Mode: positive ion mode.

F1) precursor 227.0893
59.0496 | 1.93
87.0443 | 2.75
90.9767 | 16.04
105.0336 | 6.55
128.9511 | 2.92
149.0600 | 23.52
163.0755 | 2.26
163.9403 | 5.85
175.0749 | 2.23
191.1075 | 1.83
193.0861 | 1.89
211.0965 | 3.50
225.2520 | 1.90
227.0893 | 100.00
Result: Ion C9H16NaO5+, likely [M+Na]+ of C9H16O5; structure open. This ion alone may not settle the call. Confidence 0.92. RT 103 s.
Assigned peaks: 227.0893 C9H16NaO5+ (precursor); 149.0600 C9H9O2+ loss of H7NaO3; 105.0336 C7H5O+; 87.0443 C4H7O2+; 59.0496 C3H7O+

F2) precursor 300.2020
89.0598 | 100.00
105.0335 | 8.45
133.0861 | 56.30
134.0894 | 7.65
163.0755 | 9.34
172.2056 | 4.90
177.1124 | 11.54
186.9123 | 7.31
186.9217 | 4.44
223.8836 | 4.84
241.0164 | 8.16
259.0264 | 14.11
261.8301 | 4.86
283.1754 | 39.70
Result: C12H26O7, seen as [M+NH4]+; assigned to Hexaethylene glycol, OCCOCCOCCOCCOCCOCCO. Likely class: Organooxygen compounds. Confidence 0.93. RT 108 s.
Assigned peaks: 283.1754 C12H27O7+ loss of NH3; 163.0755 C10H11O2+; 133.0861 C6H13O3+ (piece *CCOCCOCCO); 105.0335 C7H5O+; 89.0598 C4H9O2+ (piece *CCOCCO)
Candidates for C12H26O7 [M+NH4]+, with the chance of each: Hexaethylene glycol, OCCOCCOCCOCCOCCOCCO, p=93%; something else, p=7%

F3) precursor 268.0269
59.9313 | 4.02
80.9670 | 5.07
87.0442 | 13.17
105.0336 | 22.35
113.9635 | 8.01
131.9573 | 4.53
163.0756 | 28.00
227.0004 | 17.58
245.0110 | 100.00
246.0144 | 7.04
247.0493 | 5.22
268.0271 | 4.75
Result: Not annotated. RT 84 s.

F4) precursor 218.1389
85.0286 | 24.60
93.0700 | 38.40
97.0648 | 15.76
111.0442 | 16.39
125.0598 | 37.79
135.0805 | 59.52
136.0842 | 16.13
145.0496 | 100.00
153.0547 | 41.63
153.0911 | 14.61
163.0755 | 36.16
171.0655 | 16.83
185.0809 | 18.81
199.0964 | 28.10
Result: Ion C10H20NO4+, likely [M+NH4]+ of C10H16O4; structure open. Confidence 0.96. RT 74 s.
Assigned peaks: 153.0911 C9H13O2+ loss of CH7NO2; 145.0496 C6H9O4+ loss of C4H11N; 135.0805 C9H11O+ loss of CH9NO3; 125.0598 C7H9O2+ loss of C3H11NO2; 111.0442 C6H7O2+; 97.0648 C6H9O+; 93.0700 C7H9+; 85.0286 C4H5O2+

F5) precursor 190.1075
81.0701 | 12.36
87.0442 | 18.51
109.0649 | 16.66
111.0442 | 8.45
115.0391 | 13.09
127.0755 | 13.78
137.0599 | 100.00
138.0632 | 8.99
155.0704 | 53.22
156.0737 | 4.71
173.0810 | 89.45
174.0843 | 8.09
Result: The ion is C8H16NO4+. Confidence 1.00. RT 78 s.
Assigned peaks: 173.0810 C8H13O4+ loss of NH3; 155.0704 C8H11O3+ loss of H2O + NH3; 137.0599 C8H9O2+ loss of 2 H2O + NH3; 127.0755 C7H11O2+ loss of CH5NO2; 115.0391 C5H7O3+ loss of C3H9NO; 111.0442 C6H7O2+ loss of C2H9NO2; 109.0649 C7H9O+ loss of CH7NO3; 87.0442 C4H7O2+; 81.0701 C6H9+

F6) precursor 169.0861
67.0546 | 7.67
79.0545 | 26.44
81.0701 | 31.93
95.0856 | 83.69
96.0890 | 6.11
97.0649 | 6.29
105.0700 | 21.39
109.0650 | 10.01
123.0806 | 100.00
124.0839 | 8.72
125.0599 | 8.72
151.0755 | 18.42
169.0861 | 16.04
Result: The ion is C9H13O3+. Confidence 1.00. RT 103 s.
Assigned peaks: 169.0861 C9H13O3+ (precursor); 151.0755 C9H11O2+ loss of H2O; 125.0599 C7H9O2+ loss of C2H4O; 123.0806 C8H11O+ loss of CH2O2; 109.0650 C7H9O+ loss of C2H4O2; 105.0700 C8H9+ loss of CH2O2 + H2O; 97.0649 C6H9O+ loss of C3H4O2; 95.0856 C7H11+ loss of C2H2O3; 81.0701 C6H9+ loss of C3H4O3; 79.0545 C6H7+ loss of C3H6O3; 67.0546 C5H7+

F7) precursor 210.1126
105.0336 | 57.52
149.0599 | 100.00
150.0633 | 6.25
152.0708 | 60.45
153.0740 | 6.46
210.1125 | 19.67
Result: The ion is C11H16NO3+. Likely class: Benzene and substituted derivatives. Confidence 1.00. RT 72 s.
Assigned peaks: 210.1125 C11H16NO3+ (precursor); 152.0708 C8H10NO2+ loss of C3H6O; 149.0599 C9H9O2+ loss of C2H7NO; 105.0336 C7H5O+
Candidates for C11H15NO3 [M+H]+, with the chance of each: N,N-bis(2-hydroxyethyl)benzamide, O=C(c1ccccc1)N(CCO)CCO, p=22%; something else, p=78%

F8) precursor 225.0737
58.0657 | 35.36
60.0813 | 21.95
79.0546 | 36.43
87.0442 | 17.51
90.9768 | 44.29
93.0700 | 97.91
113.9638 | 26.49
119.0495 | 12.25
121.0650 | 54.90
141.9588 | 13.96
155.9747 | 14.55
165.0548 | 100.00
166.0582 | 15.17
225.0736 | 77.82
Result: The ion is C9H14NaO5+. This ion alone may not settle the call. Confidence 0.94. RT 71 s.
Assigned peaks: 225.0736 C9H14NaO5+ (precursor); 165.0548 C9H9O3+ loss of H5NaO2; 121.0650 C8H9O+; 119.0495 C8H7O+; 93.0700 C7H9+; 87.0442 C4H7O2+; 79.0546 C6H7+

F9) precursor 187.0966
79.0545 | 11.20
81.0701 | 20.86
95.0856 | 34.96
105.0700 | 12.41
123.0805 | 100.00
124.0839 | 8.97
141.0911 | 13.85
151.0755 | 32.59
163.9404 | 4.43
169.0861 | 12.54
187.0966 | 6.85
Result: The ion is C9H15O4+. Confidence 1.00. RT 100 s.
Assigned peaks: 187.0966 C9H15O4+ (precursor); 169.0861 C9H13O3+ loss of H2O; 151.0755 C9H11O2+ loss of 2 H2O; 141.0911 C8H13O2+ loss of CH2O2; 123.0805 C8H11O+ loss of CH2O2 + H2O; 105.0700 C8H9+ loss of CH6O4; 95.0856 C7H11+ loss of C2H4O4; 81.0701 C6H9+; 79.0545 C6H7+

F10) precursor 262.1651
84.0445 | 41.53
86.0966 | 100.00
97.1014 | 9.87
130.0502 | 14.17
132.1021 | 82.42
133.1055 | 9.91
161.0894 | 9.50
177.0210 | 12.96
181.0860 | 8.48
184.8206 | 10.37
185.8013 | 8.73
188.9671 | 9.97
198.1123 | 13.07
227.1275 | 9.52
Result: Ion C12H24NO5+, likely [M+H]+ of C12H23NO5; structure open. Likely class: Carboxylic acids and derivatives. Confidence 0.94. RT 70 s.
Assigned peaks: 227.1275 C12H19O4+ loss of H2O + NH3; 198.1123 C10H16NO3+ loss of C2H8O2; 181.0860 C10H13O3+ loss of C2H11NO2; 132.1021 C6H14NO2+; 130.0502 C5H8NO3+; 97.1014 C7H13+; 86.0966 C5H12N+; 84.0445 C4H6NO+

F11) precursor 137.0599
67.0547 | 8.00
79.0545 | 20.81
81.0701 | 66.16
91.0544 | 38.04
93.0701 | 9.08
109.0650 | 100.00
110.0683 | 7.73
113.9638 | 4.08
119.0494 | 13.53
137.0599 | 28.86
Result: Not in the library, but it fragments like 4-Methylcatechol (Cc1ccc(O)c(O)c1) offset by +12.0000 = +C. Ion C8H9O2+, neutral C8H8O2. Treat the relationship as a lead only. RT 85 s.
Assigned peaks: 137.0599 C8H9O2+ (precursor); 119.0494 C8H7O+ loss of H2O; 109.0650 C7H9O+ loss of CO; 93.0701 C7H9+ loss of CO2; 91.0544 C7H7+ loss of CH2O2; 81.0701 C6H9+ loss of C2O2; 79.0545 C6H7+ loss of C2H2O2; 67.0547 C5H7+ loss of C3H2O2

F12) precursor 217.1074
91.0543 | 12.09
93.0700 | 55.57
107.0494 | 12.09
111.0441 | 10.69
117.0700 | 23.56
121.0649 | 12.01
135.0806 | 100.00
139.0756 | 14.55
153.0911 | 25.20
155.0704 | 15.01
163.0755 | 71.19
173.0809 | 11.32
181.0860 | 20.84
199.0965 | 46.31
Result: Ion C10H17O5+, likely [M+H]+ of C10H16O5; structure open. Confidence 0.95. RT 72 s.
Assigned peaks: 199.0965 C10H15O4+ loss of H2O; 181.0860 C10H13O3+ loss of 2 H2O; 173.0809 C8H13O4+ loss of C2H4O; 163.0755 C10H11O2+ loss of 3 H2O; 155.0704 C8H11O3+ loss of C2H6O2; 153.0911 C9H13O2+ loss of CH2O2 + H2O; 139.0756 C8H11O2+ loss of C2H6O3; 135.0806 C9H11O+ loss of CH6O4; 121.0649 C8H9O+ loss of C2H8O4; 117.0700 C9H9+; 111.0441 C6H7O2+; 107.0494 C7H7O+; 93.0700 C7H9+; 91.0543 C7H7+

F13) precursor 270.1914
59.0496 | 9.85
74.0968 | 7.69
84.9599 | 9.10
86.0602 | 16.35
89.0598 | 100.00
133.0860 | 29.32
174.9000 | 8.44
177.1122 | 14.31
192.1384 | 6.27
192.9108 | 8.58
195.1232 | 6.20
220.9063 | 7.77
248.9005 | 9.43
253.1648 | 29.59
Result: Ion C11H28NO6+, likely [M+NH4]+ of C11H24O6; structure open. Likely class: Organooxygen compounds. Confidence 0.93. RT 109 s.
Assigned peaks: 253.1648 C11H25O6+ loss of NH3; 195.1232 C8H19O5+ loss of C3H9NO; 177.1122 C8H17O4+ loss of C3H11NO2; 133.0860 C6H13O3+; 89.0598 C4H9O2+; 59.0496 C3H7O+
Candidates for C11H24O6 [M+NH4]+, with the chance of each: CC(CO)OCCOCCOCCOCCO (in silico), p=10%; CC(O)COCCOCCOCCOCCO, p=10%; 2,5,8,11,14-Pentaoxahexadecan-16-ol, COCCOCCOCCOCCOCCO, p=7%; something else, p=73%

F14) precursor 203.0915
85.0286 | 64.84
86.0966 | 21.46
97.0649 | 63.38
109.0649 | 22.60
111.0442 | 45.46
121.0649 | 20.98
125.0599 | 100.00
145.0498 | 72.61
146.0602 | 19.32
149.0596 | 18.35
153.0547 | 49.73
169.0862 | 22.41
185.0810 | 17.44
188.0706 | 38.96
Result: The ion is best explained as C9H15O5+. RT 71 s.
Assigned peaks: 185.0810 C9H13O4+ loss of H2O; 153.0547 C8H9O3+ loss of CH6O2; 149.0596 C9H9O2+ loss of 3 H2O; 145.0498 C6H9O4+ loss of C3H6O; 125.0599 C7H9O2+ loss of C2H6O3; 121.0649 C8H9O+ loss of CH6O4; 111.0442 C6H7O2+ loss of C3H8O3; 109.0649 C7H9O+ loss of C2H6O4; 97.0649 C6H9O+; 85.0286 C4H5O2+

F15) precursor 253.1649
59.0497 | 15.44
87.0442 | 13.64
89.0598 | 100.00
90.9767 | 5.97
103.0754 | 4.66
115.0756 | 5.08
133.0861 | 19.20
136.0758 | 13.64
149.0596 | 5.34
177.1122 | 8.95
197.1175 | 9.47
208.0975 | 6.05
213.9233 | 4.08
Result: Ion C11H25O6+, likely [M+H]+ of C11H24O6; structure open. Likely class: Organooxygen compounds. Confidence 0.94. RT 109 s.
Assigned peaks: 177.1122 C8H17O4+ loss of C3H8O2; 133.0861 C6H13O3+; 115.0756 C6H11O2+; 103.0754 C5H11O2+; 89.0598 C4H9O2+; 87.0442 C4H7O2+; 59.0497 C3H7O+
Candidates for C11H24O6 [M+H]+, with the chance of each: OCCCOCCOCCOCCOCCO (in silico), p=10%; 2,5,8,11,14-Pentaoxahexadecan-16-ol, COCCOCCOCCOCCOCCO, p=5%; something else, p=85%

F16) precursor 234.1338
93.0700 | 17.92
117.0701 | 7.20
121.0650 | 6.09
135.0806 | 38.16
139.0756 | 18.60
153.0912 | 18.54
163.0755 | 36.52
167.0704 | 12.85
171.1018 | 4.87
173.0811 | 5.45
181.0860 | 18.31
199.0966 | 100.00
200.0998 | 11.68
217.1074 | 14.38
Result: The ion is C10H20NO5+. Confidence 1.00. RT 72 s.
Assigned peaks: 217.1074 C10H17O5+ loss of NH3; 199.0966 C10H15O4+ loss of H2O + NH3; 181.0860 C10H13O3+ loss of 2 H2O + NH3; 173.0811 C8H13O4+ loss of C2H7NO; 171.1018 C9H15O3+ loss of CH5NO2; 167.0704 C9H11O3+ loss of CH9NO2; 163.0755 C10H11O2+ loss of H9NO3; 153.0912 C9H13O2+ loss of CH7NO3; 139.0756 C8H11O2+ loss of C2H9NO3; 135.0806 C9H11O+ loss of CH9NO4; 121.0650 C8H9O+; 117.0701 C9H9+; 93.0700 C7H9+

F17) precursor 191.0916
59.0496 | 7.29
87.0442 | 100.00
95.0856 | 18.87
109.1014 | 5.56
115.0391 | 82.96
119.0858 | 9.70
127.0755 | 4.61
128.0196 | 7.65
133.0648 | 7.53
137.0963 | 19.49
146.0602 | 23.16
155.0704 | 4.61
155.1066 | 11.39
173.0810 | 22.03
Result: Ion C8H15O5+, likely [M+H]+ of C8H14O5; structure open. Confidence 0.99. RT 95 s.
Assigned peaks: 173.0810 C8H13O4+ loss of H2O; 155.0704 C8H11O3+ loss of 2 H2O; 127.0755 C7H11O2+ loss of CH2O2 + H2O; 115.0391 C5H7O3+ loss of C3H8O2; 95.0856 C7H11+ loss of CH4O5; 87.0442 C4H7O2+; 59.0496 C3H7O+
Candidates for C8H14O5 [M+H]+, with the chance of each: 5-(2-hydroxypropoxy)-5-oxopentanoic acid, CC(O)COC(=O)CCCC(=O)O, p=21%; 5-(3-hydroxypropoxy)-5-oxopentanoic acid, O=C(O)CCCC(=O)OCCCO, p=7%; something else, p=72%

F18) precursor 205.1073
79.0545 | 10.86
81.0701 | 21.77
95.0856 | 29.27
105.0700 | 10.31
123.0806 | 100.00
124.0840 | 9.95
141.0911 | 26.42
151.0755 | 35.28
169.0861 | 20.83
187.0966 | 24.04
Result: Ion C9H17O5+, likely [M+H]+ of C9H16O5; structure open. Confidence 0.97. RT 105 s.
Assigned peaks: 187.0966 C9H15O4+ loss of H2O; 169.0861 C9H13O3+ loss of 2 H2O; 151.0755 C9H11O2+ loss of 3 H2O; 141.0911 C8H13O2+ loss of CH2O2 + H2O; 123.0806 C8H11O+ loss of CH6O4; 105.0700 C8H9+; 95.0856 C7H11+; 81.0701 C6H9+; 79.0545 C6H7+

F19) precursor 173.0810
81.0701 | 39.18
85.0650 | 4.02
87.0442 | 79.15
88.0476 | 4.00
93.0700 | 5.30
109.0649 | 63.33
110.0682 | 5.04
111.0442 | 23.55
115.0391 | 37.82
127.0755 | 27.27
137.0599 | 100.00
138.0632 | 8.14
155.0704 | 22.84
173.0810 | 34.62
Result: The ion is C8H13O4+. Confidence 0.97. RT 84 s.
Assigned peaks: 173.0810 C8H13O4+ (precursor); 155.0704 C8H11O3+ loss of H2O; 137.0599 C8H9O2+ loss of 2 H2O; 127.0755 C7H11O2+ loss of CH2O2; 115.0391 C5H7O3+ loss of C3H6O; 111.0442 C6H7O2+ loss of C2H6O2; 109.0649 C7H9O+ loss of CH2O2 + H2O; 93.0700 C7H9+ loss of CH4O4; 87.0442 C4H7O2+ loss of C4H6O2; 85.0650 C5H9O+ loss of C3H4O3; 81.0701 C6H9+ loss of C2H4O4

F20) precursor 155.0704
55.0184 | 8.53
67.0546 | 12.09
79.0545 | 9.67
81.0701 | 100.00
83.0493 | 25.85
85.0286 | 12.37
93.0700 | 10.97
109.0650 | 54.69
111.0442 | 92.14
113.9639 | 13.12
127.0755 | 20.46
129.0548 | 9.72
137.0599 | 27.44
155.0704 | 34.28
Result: The ion is C8H11O3+. Confidence 1.00. May be an in-source fragment of F19. RT 83 s.
Assigned peaks: 155.0704 C8H11O3+ (precursor); 137.0599 C8H9O2+ loss of H2O; 129.0548 C6H9O3+ loss of C2H2; 127.0755 C7H11O2+ loss of CO; 111.0442 C6H7O2+ loss of C2H4O; 109.0650 C7H9O+ loss of CH2O2; 93.0700 C7H9+ loss of CH2O3; 85.0286 C4H5O2+ loss of C4H6O; 83.0493 C5H7O+ loss of C3H4O2; 81.0701 C6H9+ loss of C2H2O3; 79.0545 C6H7+ loss of C2H4O3; 67.0546 C5H7+ loss of C3H4O3; 55.0184 C3H3O+

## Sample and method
Source: Mus musculus
Instrument: Q Exactive
Method: C18 positive mode DDA Q Exactive
Material: serum
Dataset: Maternal Infant Mouse Antibiotics
Keywords: antibiotics, milk
